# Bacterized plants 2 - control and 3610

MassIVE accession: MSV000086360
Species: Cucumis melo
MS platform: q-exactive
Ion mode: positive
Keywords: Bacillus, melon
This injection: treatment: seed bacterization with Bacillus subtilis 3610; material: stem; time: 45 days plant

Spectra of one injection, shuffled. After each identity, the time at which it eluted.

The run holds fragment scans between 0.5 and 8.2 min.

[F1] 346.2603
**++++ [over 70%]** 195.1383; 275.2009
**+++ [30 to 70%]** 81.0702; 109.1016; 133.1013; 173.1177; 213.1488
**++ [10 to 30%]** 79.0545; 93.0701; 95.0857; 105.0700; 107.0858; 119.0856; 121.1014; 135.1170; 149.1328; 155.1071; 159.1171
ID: C18H36NO5+; most likely C18H32O5 as [M+NH4]+. No structure assigned. Likely class: Fatty Acyls. Elutes at 3.6 min.
Peak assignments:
  79.0545 C6H7+
  81.0702 C6H9+
  93.0701 C7H9+
  95.0857 C7H11+
  105.0700 C8H9+
  107.0858 C8H11+
  109.1016 C8H13+
  119.0856 C9H11+
  121.1014 C9H13+
  133.1013 C10H13+
  135.1170 C10H15+
  149.1328 C11H17+
  155.1071 C9H15O2+
  159.1171 C12H15+
  173.1177 C9H17O3+
  213.1488 C12H21O3+
  275.2009 C18H27O2+ loss of H9NO3

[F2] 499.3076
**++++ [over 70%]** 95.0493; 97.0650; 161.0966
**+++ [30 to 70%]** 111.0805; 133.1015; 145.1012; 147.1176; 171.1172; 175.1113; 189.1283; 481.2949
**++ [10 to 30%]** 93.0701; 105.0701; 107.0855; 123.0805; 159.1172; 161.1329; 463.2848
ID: The ion is C30H43O6+. Likely class: Steroids and steroid derivatives. Elutes at 3.7 min.
Peak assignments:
  93.0701 C7H9+
  95.0493 C6H7O+
  97.0650 C6H9O+
  105.0701 C8H9+
  107.0855 C8H11+
  111.0805 C7H11O+
  123.0805 C8H11O+
  133.1015 C10H13+
  145.1012 C11H13+
  147.1176 C11H15+
  159.1172 C12H15+
  161.0966 C11H13O+
  161.1329 C12H17+
  171.1172 C13H15+
  175.1113 C12H15O+
  189.1283 C13H17O+
  463.2848 C30H39O4+ loss of 2 H2O
  481.2949 C30H41O5+ loss of H2O

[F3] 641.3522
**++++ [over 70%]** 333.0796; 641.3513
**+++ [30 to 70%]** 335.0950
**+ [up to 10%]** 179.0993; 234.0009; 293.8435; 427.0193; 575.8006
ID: C31H54NaO12+; most likely C31H54O12 as [M+Na]+. No structure assigned. Likely class: Prenol lipids. Elutes at 3.6 min.
Peak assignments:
  333.0796 C11H18NaO10+
  335.0950 C11H20NaO10+
  641.3513 C31H54NaO12+ (precursor)

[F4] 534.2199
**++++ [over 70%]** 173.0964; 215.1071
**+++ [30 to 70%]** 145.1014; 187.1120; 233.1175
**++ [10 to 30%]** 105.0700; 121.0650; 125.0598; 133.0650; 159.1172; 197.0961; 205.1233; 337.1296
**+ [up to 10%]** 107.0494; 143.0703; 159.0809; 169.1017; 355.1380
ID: C23H36NO13+; most likely C23H32O13 as [M+NH4]+. No structure assigned. Elutes at 2.9 min.
Peak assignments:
  105.0700 C8H9+
  107.0494 C7H7O+
  121.0650 C8H9O+
  125.0598 C7H9O2+
  133.0650 C9H9O+
  143.0703 C7H11O3+
  145.1014 C11H13+
  159.0809 C11H11O+
  159.1172 C12H15+
  169.1017 C13H13+
  173.0964 C12H13O+
  187.1120 C13H15O+
  197.0961 C14H13O+
  205.1233 C13H17O2+
  215.1071 C14H15O2+
  233.1175 C14H17O3+
  337.1296 C17H21O7+
  355.1380 C17H23O8+

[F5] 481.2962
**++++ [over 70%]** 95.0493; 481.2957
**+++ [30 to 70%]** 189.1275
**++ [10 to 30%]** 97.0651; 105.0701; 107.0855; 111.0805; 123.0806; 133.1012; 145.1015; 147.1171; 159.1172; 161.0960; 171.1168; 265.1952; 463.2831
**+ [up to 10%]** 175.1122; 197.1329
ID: The ion is C30H41O5+. Likely class: Steroids and steroid derivatives. Elutes at 3.7 min.
Peak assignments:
  95.0493 C6H7O+
  97.0651 C6H9O+
  105.0701 C8H9+
  107.0855 C8H11+
  111.0805 C7H11O+
  123.0806 C8H11O+
  133.1012 C10H13+
  145.1015 C11H13+
  147.1171 C11H15+
  159.1172 C12H15+
  161.0960 C11H13O+
  171.1168 C13H15+
  175.1122 C12H15O+
  189.1275 C13H17O+
  197.1329 C15H17+
  265.1952 C20H25+
  463.2831 C30H39O4+ loss of H2O
  481.2957 C30H41O5+ (precursor)

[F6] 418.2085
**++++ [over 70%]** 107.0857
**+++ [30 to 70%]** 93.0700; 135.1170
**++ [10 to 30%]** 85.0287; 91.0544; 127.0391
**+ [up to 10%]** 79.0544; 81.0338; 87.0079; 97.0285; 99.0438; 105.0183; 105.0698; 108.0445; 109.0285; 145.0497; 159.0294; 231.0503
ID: C19H32NO9+; most likely C19H28O9 as [M+NH4]+. No structure assigned. Likely class: Prenol lipids. Elutes at 3.5 min.
Peak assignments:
  79.0544 C6H7+
  85.0287 C4H5O2+
  91.0544 C7H7+
  93.0700 C7H9+
  97.0285 C5H5O2+
  105.0183 C3H5O4+
  107.0857 C8H11+
  109.0285 C6H5O2+
  127.0391 C6H7O3+
  135.1170 C10H15+
  145.0497 C6H9O4+
  159.0294 C6H7O5+

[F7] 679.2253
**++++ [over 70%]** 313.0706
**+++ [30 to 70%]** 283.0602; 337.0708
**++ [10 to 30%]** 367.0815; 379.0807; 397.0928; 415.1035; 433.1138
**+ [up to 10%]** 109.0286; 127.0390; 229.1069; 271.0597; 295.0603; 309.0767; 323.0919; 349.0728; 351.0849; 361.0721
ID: C32H39O16+; most likely C32H38O16 as [M+H]+. No structure assigned. Elutes at 2.9 min.
Peak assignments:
  229.1069 C11H17O5+
  271.0597 C15H11O5+
  283.0602 C16H11O5+
  295.0603 C17H11O5+
  309.0767 C18H13O5+
  313.0706 C17H13O6+
  323.0919 C19H15O5+
  337.0708 C19H13O6+
  361.0721 C21H13O6+
  367.0815 C20H15O7+
  379.0807 C21H15O7+
  397.0928 C21H17O8+
  415.1035 C21H19O9+
  433.1138 C21H21O10+

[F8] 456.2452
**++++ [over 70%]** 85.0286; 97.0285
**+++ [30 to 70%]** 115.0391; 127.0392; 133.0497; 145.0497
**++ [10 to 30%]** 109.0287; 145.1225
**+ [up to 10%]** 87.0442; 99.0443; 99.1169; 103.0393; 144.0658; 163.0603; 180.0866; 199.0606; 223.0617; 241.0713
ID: C19H38NO11+; most likely C19H34O11 as [M+NH4]+. No structure assigned. Elutes at 2.8 min.
Peak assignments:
  85.0286 C4H5O2+
  87.0442 C4H7O2+
  97.0285 C5H5O2+
  99.0443 C5H7O2+
  99.1169 C7H15+
  103.0393 C4H7O3+
  109.0287 C6H5O2+
  115.0391 C5H7O3+
  127.0392 C6H7O3+
  133.0497 C5H9O4+
  145.0497 C6H9O4+
  145.1225 C8H17O2+
  163.0603 C6H11O5+
  180.0866 C6H14NO5+
  199.0606 C9H11O5+
  241.0713 C11H13O6+
